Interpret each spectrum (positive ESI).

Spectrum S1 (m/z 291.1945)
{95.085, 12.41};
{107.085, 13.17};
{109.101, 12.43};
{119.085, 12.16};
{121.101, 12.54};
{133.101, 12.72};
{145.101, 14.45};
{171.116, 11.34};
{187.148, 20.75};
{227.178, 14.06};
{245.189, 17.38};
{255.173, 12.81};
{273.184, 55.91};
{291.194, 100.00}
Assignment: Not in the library, but it fragments like parthenolide (C=C1C(=O)OC2C1CCC(C)=CCCC1(C)OC21) offset by +42.0470 = +C3H6. That gives C18H26O3 ([M+H]+). The link is tentative. RT 9.5 min.
Annotated peaks: 95.085 C7H11+ | 107.085 C8H11+ | 109.101 C8H13+ | 119.085 C9H11+ | 171.116 C13H15+ | 187.148 C14H19+ | 227.178 C17H23+ (CH2O2 + H2O lost) | 245.189 C17H25O+ (CH2O2 lost) | 255.173 C18H23O+ (2 H2O lost) | 273.184 C18H25O2+ (H2O lost) | 291.194 C18H27O3+ precursor

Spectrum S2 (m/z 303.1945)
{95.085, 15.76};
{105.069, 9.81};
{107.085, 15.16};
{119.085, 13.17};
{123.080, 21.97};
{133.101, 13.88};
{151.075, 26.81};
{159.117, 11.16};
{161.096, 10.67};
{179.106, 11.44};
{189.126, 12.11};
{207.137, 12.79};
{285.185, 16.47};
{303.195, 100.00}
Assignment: Ion formula C19H27O3+; adduct and structure open. Estimated probability 1.00. RT 9.6 min.
Annotated peaks: 95.085 C7H11+ | 105.069 C8H9+ | 107.085 C8H11+ | 119.085 C9H11+ | 123.080 C8H11O+ | 151.075 C9H11O2+ | 159.117 C12H15+ | 161.096 C11H13O+ | 179.106 C11H15O2+ | 189.126 C13H17O+ | 207.137 C13H19O2+ (C6H8O lost) | 285.185 C19H25O2+ (H2O lost) | 303.195 C19H27O3+ precursor

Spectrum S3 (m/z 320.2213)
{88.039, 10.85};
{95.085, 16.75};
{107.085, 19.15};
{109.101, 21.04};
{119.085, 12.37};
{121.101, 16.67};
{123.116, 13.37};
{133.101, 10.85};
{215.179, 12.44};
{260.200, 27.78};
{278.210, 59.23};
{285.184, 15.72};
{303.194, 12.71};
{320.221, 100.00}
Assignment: Ion formula C19H30NO3+; adduct and structure open. Estimated probability 1.00. RT 9.6 min.
Annotated peaks: 88.039 C3H6NO2+ | 95.085 C7H11+ | 107.085 C8H11+ | 109.101 C8H13+ | 119.085 C9H11+ | 123.116 C9H15+ | 215.179 C16H23+ | 260.200 C17H26NO+ (C2H4O2 lost) | 278.210 C17H28NO2+ (C2H2O lost) | 285.184 C19H25O2+ (H2O + NH3 lost) | 303.194 C19H27O3+ (NH3 lost) | 320.221 C19H30NO3+ precursor

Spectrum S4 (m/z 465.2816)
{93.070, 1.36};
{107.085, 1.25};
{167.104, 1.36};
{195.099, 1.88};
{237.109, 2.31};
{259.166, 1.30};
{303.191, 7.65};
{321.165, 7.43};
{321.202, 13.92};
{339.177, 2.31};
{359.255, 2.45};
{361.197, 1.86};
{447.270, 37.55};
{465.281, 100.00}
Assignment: Likely formula C24H42O7 ([M+Na]+, ion C24H42NaO7+). Estimated probability 0.97. RT 9.6 min.
Annotated peaks: 195.099 C9H16NaO3+ | 237.109 C11H18NaO4+ | 303.191 C17H28NaO3+ | 321.165 C16H26NaO5+ | 321.202 C17H30NaO4+ | 339.177 C16H28NaO6+ | 359.255 C21H36NaO3+ | 361.197 C19H30NaO5+ | 447.270 C24H40NaO6+ (H2O lost) | 465.281 C24H42NaO7+ precursor

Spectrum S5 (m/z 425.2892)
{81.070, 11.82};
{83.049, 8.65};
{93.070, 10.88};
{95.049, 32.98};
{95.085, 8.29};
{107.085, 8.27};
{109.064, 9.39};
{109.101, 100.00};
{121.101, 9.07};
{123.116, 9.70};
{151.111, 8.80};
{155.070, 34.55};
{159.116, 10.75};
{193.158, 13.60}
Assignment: Ion formula C24H41O6+; adduct and structure open. Estimated probability 1.00. RT 9.6 min.
Annotated peaks: 81.070 C6H9+ | 83.049 C5H7O+ | 93.070 C7H9+ | 95.049 C6H7O+ | 95.085 C7H11+ | 107.085 C8H11+ | 109.064 C7H9O+ | 109.101 C8H13+ | 123.116 C9H15+ | 151.111 C10H15O+ | 155.070 C8H11O3+ | 159.116 C12H15+ | 193.158 C13H21O+

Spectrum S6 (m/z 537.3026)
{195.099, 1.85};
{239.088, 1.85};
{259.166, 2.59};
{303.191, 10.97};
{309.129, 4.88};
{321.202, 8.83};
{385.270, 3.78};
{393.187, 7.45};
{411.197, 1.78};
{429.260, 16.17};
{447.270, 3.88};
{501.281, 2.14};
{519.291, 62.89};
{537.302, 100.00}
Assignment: Likely formula C27H46O9 ([M+Na]+, ion C27H46NaO9+). Estimated probability 0.99. RT 9.6 min.
Annotated peaks: 259.166 C15H24NaO2+ | 303.191 C17H28NaO3+ | 309.129 C14H22NaO6+ | 321.202 C17H30NaO4+ | 385.270 C23H38NaO3+ | 393.187 C19H30NaO7+ | 429.260 C24H38NaO5+ | 447.270 C24H40NaO6+ (C3H6O3 lost) | 519.291 C27H44NaO8+ (H2O lost) | 537.302 C27H46NaO9+ precursor

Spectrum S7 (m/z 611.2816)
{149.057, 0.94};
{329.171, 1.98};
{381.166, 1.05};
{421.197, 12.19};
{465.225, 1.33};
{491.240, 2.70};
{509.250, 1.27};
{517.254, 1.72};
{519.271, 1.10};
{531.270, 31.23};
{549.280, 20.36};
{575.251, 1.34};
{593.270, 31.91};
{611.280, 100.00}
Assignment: Likely formula C32H44O10 ([M+Na]+, ion C32H44NaO10+). Estimated probability 0.99. RT 9.7 min.
Annotated peaks: 329.171 C18H26NaO4+ | 421.197 C24H30NaO5+ | 491.240 C28H36NaO6+ | 517.254 C30H38NaO6+ (C2H6O4 lost) | 531.270 C31H40NaO6+ (CH4O4 lost) | 549.280 C31H42NaO7+ (CH2O3 lost) | 593.270 C32H42NaO9+ (H2O lost) | 611.280 C32H44NaO10+ precursor

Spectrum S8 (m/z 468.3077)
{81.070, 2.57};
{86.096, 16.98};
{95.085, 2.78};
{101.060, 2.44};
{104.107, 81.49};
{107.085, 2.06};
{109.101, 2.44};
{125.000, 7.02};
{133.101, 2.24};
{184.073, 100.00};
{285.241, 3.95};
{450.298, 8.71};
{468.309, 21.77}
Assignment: lysophosphatidylcholine; LPC 14:0; C22H46NO7P; [M+H]+. Branching and the place of the chain on the backbone are not determined. RT 9.7 min.
Annotated peaks: 86.096 C5H12N+ | 104.107 C5H14NO+ | 125.000 C2H6O4P+ | 184.073 C5H15NO4P+ | 450.298 C22H45NO6P+ (H2O lost) | 468.309 C22H47NO7P+ precursor

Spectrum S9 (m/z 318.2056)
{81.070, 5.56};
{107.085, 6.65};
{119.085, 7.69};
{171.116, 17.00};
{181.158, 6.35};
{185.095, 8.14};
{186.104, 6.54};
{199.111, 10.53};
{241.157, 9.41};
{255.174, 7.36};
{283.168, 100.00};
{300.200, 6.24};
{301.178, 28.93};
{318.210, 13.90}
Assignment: Ion formula C19H28NO3+; adduct and structure open. Estimated probability 1.00. RT 9.7 min.
Annotated peaks: 81.070 C6H9+ | 107.085 C8H11+ | 119.085 C9H11+ | 171.116 C13H15+ | 181.158 C12H21O+ | 185.095 C13H13O+ | 199.111 C14H15O+ | 241.157 C17H21O+ (C2H7NO2 lost) | 255.174 C18H23O+ (CH5NO2 lost) | 283.168 C19H23O2+ (H2O + NH3 lost) | 301.178 C19H25O3+ (NH3 lost)

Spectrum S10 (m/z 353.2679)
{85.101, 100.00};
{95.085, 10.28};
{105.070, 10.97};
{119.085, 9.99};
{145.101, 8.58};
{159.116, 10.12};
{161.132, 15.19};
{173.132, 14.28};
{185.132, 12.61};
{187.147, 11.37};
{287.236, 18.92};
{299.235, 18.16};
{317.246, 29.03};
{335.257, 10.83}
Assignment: Likely formula C21H36O4 ([M+H]+, ion C21H37O4+). Estimated probability 0.88. RT 9.7 min.
Annotated peaks: 85.101 C6H13+ | 95.085 C7H11+ | 105.070 C8H9+ | 119.085 C9H11+ | 159.116 C12H15+ | 161.132 C12H17+ | 173.132 C13H17+ | 185.132 C14H17+ | 187.147 C14H19+ | 287.236 C20H31O+ (CH6O3 lost) | 299.235 C21H31O+ (3 H2O lost) | 317.246 C21H33O2+ (2 H2O lost) | 335.257 C21H35O3+ (H2O lost)

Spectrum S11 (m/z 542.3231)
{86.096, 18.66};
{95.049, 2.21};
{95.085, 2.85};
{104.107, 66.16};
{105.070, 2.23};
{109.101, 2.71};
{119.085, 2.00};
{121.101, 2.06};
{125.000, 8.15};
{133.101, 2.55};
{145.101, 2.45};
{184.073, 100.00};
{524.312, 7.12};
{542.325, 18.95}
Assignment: LPC 20:5, C28H48NO7P, [M+H]+; lysophosphatidylcholine by its class-specific fragments. The chain is known only by its carbons and double bonds. RT 9.8 min.
Annotated peaks: 86.096 C5H12N+ | 104.107 C5H14NO+ | 125.000 C2H6O4P+ | 184.073 C5H15NO4P+ | 524.312 C28H47NO6P+ (H2O lost) | 542.325 C28H49NO7P+ precursor

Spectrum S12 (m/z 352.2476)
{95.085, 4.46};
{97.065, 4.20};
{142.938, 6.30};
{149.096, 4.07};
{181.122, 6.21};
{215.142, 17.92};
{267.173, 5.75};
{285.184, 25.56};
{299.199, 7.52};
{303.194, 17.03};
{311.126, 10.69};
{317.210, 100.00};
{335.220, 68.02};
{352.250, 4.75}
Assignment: Likely formula C20H30O4 ([M+NH4]+, ion C20H34NO4+). Estimated probability 0.99. RT 9.8 min.
Annotated peaks: 95.085 C7H11+ | 97.065 C6H9O+ | 149.096 C10H13O+ | 181.122 C11H17O2+ | 267.173 C19H23O+ (CH11NO3 lost) | 285.184 C19H25O2+ (CH9NO2 lost) | 299.199 C20H27O2+ (2 H2O + NH3 lost) | 303.194 C19H27O3+ (CH7NO lost) | 317.210 C20H29O3+ (H2O + NH3 lost) | 335.220 C20H31O4+ (NH3 lost) | 352.250 C20H34NO4+ precursor

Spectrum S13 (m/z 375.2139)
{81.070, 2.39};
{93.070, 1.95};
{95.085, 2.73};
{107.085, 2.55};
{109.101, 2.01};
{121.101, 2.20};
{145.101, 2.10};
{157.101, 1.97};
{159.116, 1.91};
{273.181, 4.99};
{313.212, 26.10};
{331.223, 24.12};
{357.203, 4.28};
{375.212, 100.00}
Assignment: Likely formula C20H32O5 ([M+Na]+, ion C20H32NaO5+). Estimated probability 0.93. RT 9.8 min.
Structure candidates for C20H32O5 [M+Na]+, most likely first: Neorustmicin D, CCC1OC(=O)C(C)C(O)C(=O)CC(C)=CC(C)C(O)C(C)=CC1C, p=0.15 | Narbonolide, CCC1OC(=O)C(C)C(=O)C(C)C(O)C(C)CC(C)C(=O)C=CC1C, p=0.08 | Neorustmicin C, CCC1OC(=O)C(C)C(O)C(C)=CC(=O)CC(C)C(O)C(C)=CC1C, p=0.07 | something else, p=0.70
Annotated peaks: 81.070 C6H9+ | 93.070 C7H9+ | 95.085 C7H11+ | 107.085 C8H11+ | 109.101 C8H13+ | 157.101 C12H13+ | 159.116 C12H15+ | 273.181 C16H26NaO2+ | 313.212 C19H30NaO2+ (CH2O3 lost) | 331.223 C19H32NaO3+ (CO2 lost) | 357.203 C20H30NaO4+ (H2O lost) | 375.212 C20H32NaO5+ precursor

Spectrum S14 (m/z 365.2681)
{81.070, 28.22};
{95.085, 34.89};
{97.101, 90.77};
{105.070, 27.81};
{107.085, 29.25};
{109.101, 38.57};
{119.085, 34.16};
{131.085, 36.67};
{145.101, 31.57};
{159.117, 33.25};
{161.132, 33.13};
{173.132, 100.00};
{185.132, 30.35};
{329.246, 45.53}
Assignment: Likely formula C22H36O4 ([M+H]+, ion C22H37O4+). Estimated probability 0.86. RT 9.8 min.
Annotated peaks: 81.070 C6H9+ | 95.085 C7H11+ | 97.101 C7H13+ | 105.070 C8H9+ | 107.085 C8H11+ | 109.101 C8H13+ | 119.085 C9H11+ | 131.085 C10H11+ | 159.117 C12H15+ | 161.132 C12H17+ | 173.132 C13H17+ | 185.132 C14H17+ | 329.246 C22H33O2+ (2 H2O lost)

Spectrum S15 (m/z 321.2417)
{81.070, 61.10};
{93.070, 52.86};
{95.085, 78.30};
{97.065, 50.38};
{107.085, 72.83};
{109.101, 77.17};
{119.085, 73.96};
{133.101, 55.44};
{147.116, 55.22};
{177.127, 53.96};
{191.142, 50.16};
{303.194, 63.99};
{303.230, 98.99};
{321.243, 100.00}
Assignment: Likely formula C20H32O3 ([M+H]+, ion C20H33O3+). Estimated probability 0.73. RT 9.9 min.
Annotated peaks: 81.070 C6H9+ | 93.070 C7H9+ | 95.085 C7H11+ | 97.065 C6H9O+ | 107.085 C8H11+ | 109.101 C8H13+ | 119.085 C9H11+ | 147.116 C11H15+ | 177.127 C12H17O+ | 191.142 C13H19O+ | 303.230 C20H31O2+ (H2O lost) | 321.243 C20H33O3+ precursor

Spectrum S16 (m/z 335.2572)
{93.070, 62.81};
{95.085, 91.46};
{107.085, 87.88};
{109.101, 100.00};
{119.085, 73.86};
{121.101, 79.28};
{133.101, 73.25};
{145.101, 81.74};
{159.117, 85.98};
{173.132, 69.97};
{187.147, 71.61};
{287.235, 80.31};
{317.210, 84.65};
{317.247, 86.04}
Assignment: Ion formula C21H35O3+; adduct and structure open. Estimated probability 1.00. RT 9.9 min.
Annotated peaks: 93.070 C7H9+ | 95.085 C7H11+ | 107.085 C8H11+ | 109.101 C8H13+ | 119.085 C9H11+ | 159.117 C12H15+ | 173.132 C13H17+ | 187.147 C14H19+ | 317.247 C21H33O2+ (H2O lost)

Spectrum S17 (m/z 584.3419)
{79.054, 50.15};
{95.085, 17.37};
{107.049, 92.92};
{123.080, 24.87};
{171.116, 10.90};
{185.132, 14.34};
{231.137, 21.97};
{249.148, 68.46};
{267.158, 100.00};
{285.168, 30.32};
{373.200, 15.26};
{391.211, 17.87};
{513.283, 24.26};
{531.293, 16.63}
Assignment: Likely formula C30H46O10 ([M+NH4]+, ion C30H50NO10+). Estimated probability 0.98. RT 9.9 min.
Annotated peaks: 79.054 C6H7+ | 95.085 C7H11+ | 107.049 C7H7O+ | 123.080 C8H11O+ | 171.116 C13H15+ | 185.132 C14H17+ | 231.137 C15H19O2+ | 249.148 C15H21O3+ | 267.158 C15H23O4+ | 285.168 C15H25O5+ | 391.211 C22H31O6+ | 513.283 C30H41O7+ (H9NO3 lost) | 531.293 C30H43O8+ (2 H2O + NH3 lost)

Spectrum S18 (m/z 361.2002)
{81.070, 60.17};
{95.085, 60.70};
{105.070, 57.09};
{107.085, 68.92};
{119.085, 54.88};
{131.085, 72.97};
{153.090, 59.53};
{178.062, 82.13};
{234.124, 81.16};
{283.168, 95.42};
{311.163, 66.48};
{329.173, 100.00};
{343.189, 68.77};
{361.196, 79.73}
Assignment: Ion formula C21H29O5+; adduct and structure open. Estimated probability 1.00. RT 9.9 min.
Annotated peaks: 81.070 C6H9+ | 95.085 C7H11+ | 105.070 C8H9+ | 107.085 C8H11+ | 119.085 C9H11+ | 131.085 C10H11+ | 153.090 C9H13O2+ | 178.062 C10H10O3+• | 234.124 C14H18O3+• | 283.168 C19H23O2+ (C2H6O3 lost) | 311.163 C20H23O3+ (CH6O2 lost) | 329.173 C20H25O4+ (CH4O lost) | 343.189 C21H27O4+ (H2O lost) | 361.196 C21H29O5+ precursor

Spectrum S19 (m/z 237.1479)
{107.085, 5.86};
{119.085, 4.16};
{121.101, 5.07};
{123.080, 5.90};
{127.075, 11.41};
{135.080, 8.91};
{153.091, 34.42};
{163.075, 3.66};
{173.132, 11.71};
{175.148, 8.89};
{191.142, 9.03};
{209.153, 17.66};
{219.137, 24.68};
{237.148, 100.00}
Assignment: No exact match. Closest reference: Terrecyclic Acid, C=C1C(=O)CC2C3CCC(C(=O)O)C12CC3(C)C ([M+H]+ 249.1485), shifted by -12.0000 (-C). Ion C14H21O3+, neutral C14H20O3. The scaffold is a hypothesis. RT 9.9 min.
Annotated peaks: 107.085 C8H11+ | 119.085 C9H11+ | 123.080 C8H11O+ | 135.080 C9H11O+ | 153.091 C9H13O2+ (C5H8O lost) | 163.075 C10H11O2+ (C4H10O lost) | 173.132 C13H17+ (CH2O2 + H2O lost) | 175.148 C13H19+ (CH2O3 lost) | 191.142 C13H19O+ (CH2O2 lost) | 209.153 C13H21O2+ (CO lost) | 219.137 C14H19O2+ (H2O lost) | 237.148 C14H21O3+ precursor

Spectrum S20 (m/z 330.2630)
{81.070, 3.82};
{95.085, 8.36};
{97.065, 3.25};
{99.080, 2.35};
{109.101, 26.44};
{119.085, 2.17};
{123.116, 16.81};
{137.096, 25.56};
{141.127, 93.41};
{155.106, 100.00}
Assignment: Likely formula C18H32O4 ([M+NH4]+, ion C18H36NO4+). Class: Fatty Acyls. Estimated probability 0.99. RT 10.0 min.
Annotated peaks: 95.085 C7H11+ | 109.101 C8H13+ | 123.116 C9H15+ | 137.096 C9H13O+ | 141.127 C9H17O+ | 155.106 C9H15O2+

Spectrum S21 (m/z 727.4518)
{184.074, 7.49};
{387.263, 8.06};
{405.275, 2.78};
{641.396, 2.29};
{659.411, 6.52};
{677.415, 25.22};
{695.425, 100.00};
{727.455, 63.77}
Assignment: No confident match or formula. RT 10.0 min.

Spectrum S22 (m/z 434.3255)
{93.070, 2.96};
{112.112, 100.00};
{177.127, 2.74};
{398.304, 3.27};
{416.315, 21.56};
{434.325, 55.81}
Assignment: Ion formula C26H44NO4+; adduct and structure open. Class: Steroids and steroid derivatives. Estimated probability 1.00. RT 10.0 min.
Annotated peaks: 112.112 C7H14N+ | 416.315 C26H42NO3+ (H2O lost) | 434.325 C26H44NO4+ precursor

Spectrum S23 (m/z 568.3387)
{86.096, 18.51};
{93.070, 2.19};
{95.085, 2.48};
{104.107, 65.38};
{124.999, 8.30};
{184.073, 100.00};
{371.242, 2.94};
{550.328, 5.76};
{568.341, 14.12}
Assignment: [M+H]+ of LPC 22:6, C30H50NO7P (rule-based lipid annotation). RT 10.0 min.
Annotated peaks: 86.096 C5H12N+ | 104.107 C5H14NO+ | 124.999 C2H6O4P+ | 184.073 C5H15NO4P+ | 550.328 C30H49NO6P+ (H2O lost) | 568.341 C30H51NO7P+ precursor

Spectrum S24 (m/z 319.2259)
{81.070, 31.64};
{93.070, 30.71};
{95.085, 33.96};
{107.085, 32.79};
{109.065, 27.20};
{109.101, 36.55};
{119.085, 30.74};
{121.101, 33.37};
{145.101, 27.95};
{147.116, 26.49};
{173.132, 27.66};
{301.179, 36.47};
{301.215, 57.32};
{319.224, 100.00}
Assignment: Ion formula C20H31O3+; adduct and structure open. Estimated probability 1.00. RT 10.0 min.
Annotated peaks: 81.070 C6H9+ | 93.070 C7H9+ | 95.085 C7H11+ | 107.085 C8H11+ | 109.065 C7H9O+ | 109.101 C8H13+ | 119.085 C9H11+ | 147.116 C11H15+ | 173.132 C13H17+ | 301.215 C20H29O2+ (H2O lost) | 319.224 C20H31O3+ precursor

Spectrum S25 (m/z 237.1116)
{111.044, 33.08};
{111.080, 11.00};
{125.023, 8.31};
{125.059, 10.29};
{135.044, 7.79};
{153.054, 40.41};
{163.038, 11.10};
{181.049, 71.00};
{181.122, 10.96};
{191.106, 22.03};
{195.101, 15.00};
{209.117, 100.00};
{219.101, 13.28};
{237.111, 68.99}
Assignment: Ion formula C13H17O4+; adduct and structure open. Estimated probability 0.99. RT 10.0 min.
Annotated peaks: 111.044 C6H7O2+ | 111.080 C7H11O+ | 125.023 C6H5O3+ | 125.059 C7H9O2+ | 135.044 C8H7O2+ | 153.054 C8H9O3+ (C5H8O lost) | 163.038 C9H7O3+ (C4H10O lost) | 181.049 C9H9O4+ (C4H8 lost) | 181.122 C11H17O2+ (C2O2 lost) | 191.106 C12H15O2+ (CH2O2 lost) | 195.101 C11H15O3+ (C2H2O lost) | 209.117 C12H17O3+ (CO lost) | 219.101 C13H15O3+ (H2O lost) | 237.111 C13H17O4+ precursor

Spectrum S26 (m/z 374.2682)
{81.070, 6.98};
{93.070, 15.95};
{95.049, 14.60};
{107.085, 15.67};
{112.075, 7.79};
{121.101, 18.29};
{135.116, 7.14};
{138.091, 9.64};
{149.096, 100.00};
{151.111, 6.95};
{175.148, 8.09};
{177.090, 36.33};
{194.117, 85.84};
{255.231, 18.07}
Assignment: Ion formula C23H36NO3+; adduct and structure open. Estimated probability 0.99. RT 10.0 min.
Annotated peaks: 81.070 C6H9+ | 93.070 C7H9+ | 95.049 C6H7O+ | 107.085 C8H11+ | 112.075 C6H10NO+ | 135.116 C10H15+ | 138.091 C8H12NO+ | 149.096 C10H13O+ | 151.111 C10H15O+ | 175.148 C13H19+ | 177.090 C11H13O2+ | 194.117 C11H16NO2+ | 255.231 C16H31O2+

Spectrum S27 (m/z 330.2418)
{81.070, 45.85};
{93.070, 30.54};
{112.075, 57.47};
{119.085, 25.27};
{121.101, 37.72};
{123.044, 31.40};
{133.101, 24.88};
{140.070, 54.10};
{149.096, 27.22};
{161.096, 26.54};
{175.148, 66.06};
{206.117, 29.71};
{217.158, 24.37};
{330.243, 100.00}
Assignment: Ion formula C21H32NO2+; adduct and structure open. Estimated probability 0.99. RT 10.1 min.
Annotated peaks: 81.070 C6H9+ | 93.070 C7H9+ | 112.075 C6H10NO+ | 119.085 C9H11+ | 123.044 C7H7O2+ | 140.070 C7H10NO2+ | 149.096 C10H13O+ | 161.096 C11H13O+ | 175.148 C13H19+ | 206.117 C12H16NO2+ | 217.158 C15H21O+ | 330.243 C21H32NO2+ precursor

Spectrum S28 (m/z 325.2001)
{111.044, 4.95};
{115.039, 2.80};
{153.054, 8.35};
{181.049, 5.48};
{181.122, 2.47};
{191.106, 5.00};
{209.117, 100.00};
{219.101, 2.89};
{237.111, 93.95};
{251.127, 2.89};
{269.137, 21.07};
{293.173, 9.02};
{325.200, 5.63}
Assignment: Tentative composition C18H29O5+. Estimated probability 0.84. RT 10.1 min.
Annotated peaks: 111.044 C6H7O2+ | 153.054 C8H9O3+ | 181.049 C9H9O4+ | 191.106 C12H15O2+ | 209.117 C12H17O3+ | 237.111 C13H17O4+ (C5H12O lost) | 269.137 C14H21O5+ (C4H8 lost) | 293.173 C17H25O4+ (CH4O lost) | 325.200 C18H29O5+ precursor

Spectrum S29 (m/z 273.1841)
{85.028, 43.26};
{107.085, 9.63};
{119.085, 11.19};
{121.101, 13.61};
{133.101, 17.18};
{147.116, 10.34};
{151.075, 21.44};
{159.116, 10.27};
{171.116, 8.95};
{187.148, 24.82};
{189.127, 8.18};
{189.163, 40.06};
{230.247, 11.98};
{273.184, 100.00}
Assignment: Ion formula C18H25O2+; adduct and structure open. Estimated probability 0.99. RT 10.1 min.
Annotated peaks: 85.028 C4H5O2+ | 107.085 C8H11+ | 119.085 C9H11+ | 147.116 C11H15+ | 151.075 C9H11O2+ | 159.116 C12H15+ | 171.116 C13H15+ | 187.148 C14H19+ (C4H6O2 lost) | 189.127 C13H17O+ (C5H8O lost) | 189.163 C14H21+ (C4H4O2 lost) | 273.184 C18H25O2+ precursor

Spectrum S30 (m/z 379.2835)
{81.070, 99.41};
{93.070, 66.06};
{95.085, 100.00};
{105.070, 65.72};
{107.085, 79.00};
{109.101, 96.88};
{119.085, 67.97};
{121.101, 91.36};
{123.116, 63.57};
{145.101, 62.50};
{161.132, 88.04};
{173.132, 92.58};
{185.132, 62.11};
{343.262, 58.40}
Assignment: Likely formula C23H38O4 ([M+H]+, ion C23H39O4+). Estimated probability 0.84. RT 10.1 min.
Structure candidates for C23H38O4 [M+H]+, most likely first: Meteneprost, C=C1CC(O)C(C=CC(O)C(C)(C)CCCC)C1CC=CCCCC(=O)O, p=0.29 | CC=C(C)C(O)C(C)C=C(C)C(O)C(C)C=C(C)C(O)C(C)C=C(C)C=O, p=0.10 | CCCCC(C)(C)C(O)C=CC=CC=CC=CC(O)C(O)CCCC(C)=O, p=0.06 | 3-[(E)-2-oxononadec-10-en-9-yl]oxolane-2,5-dione, CCCCCCCCC=CC(CCCCCCC(C)=O)C1CC(=O)OC1=O, p=0.05 | CC1(C)OCC(C2(C)C=C3C(O)CC4C(C)(C)C(O)CCC4(C)C3CC2)O1, p=0.04 | something else, p=0.46
Annotated peaks: 81.070 C6H9+ | 93.070 C7H9+ | 95.085 C7H11+ | 105.070 C8H9+ | 107.085 C8H11+ | 109.101 C8H13+ | 119.085 C9H11+ | 123.116 C9H15+ | 161.132 C12H17+ | 173.132 C13H17+ | 185.132 C14H17+ | 343.262 C23H35O2+ (2 H2O lost)

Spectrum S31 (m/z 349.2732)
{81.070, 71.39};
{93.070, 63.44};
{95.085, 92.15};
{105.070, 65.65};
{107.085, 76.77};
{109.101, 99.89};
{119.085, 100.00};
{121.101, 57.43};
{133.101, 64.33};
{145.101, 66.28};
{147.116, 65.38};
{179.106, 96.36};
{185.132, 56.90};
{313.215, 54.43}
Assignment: Ion formula C22H37O3+; adduct and structure open. Estimated probability 1.00. RT 10.1 min.
Annotated peaks: 81.070 C6H9+ | 93.070 C7H9+ | 95.085 C7H11+ | 105.070 C8H9+ | 107.085 C8H11+ | 109.101 C8H13+ | 119.085 C9H11+ | 147.116 C11H15+ | 179.106 C11H15O2+ | 185.132 C14H17+

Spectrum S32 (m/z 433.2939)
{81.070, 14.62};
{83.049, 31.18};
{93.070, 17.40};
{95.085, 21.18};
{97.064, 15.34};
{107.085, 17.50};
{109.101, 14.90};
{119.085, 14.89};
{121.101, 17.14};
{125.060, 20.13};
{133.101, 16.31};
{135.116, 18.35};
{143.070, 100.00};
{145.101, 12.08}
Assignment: Ion formula C26H41O5+; adduct and structure open. Estimated probability 1.00. RT 10.1 min.
Annotated peaks: 81.070 C6H9+ | 83.049 C5H7O+ | 93.070 C7H9+ | 95.085 C7H11+ | 97.064 C6H9O+ | 107.085 C8H11+ | 109.101 C8H13+ | 119.085 C9H11+ | 125.060 C7H9O2+ | 135.116 C10H15+ | 143.070 C7H11O3+

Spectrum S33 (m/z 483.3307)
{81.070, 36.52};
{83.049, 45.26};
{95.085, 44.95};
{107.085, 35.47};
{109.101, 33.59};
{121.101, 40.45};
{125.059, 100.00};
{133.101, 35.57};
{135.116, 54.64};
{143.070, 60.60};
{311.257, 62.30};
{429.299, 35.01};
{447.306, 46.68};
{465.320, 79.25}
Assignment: Ion formula C27H47O7+; adduct and structure open. Estimated probability 0.99. RT 10.2 min.
Annotated peaks: 81.070 C6H9+ | 83.049 C5H7O+ | 95.085 C7H11+ | 107.085 C8H11+ | 109.101 C8H13+ | 125.059 C7H9O2+ | 135.116 C10H15+ | 143.070 C7H11O3+ | 311.257 C19H35O3+ | 429.299 C27H41O4+ (3 H2O lost) | 465.320 C27H45O6+ (H2O lost)
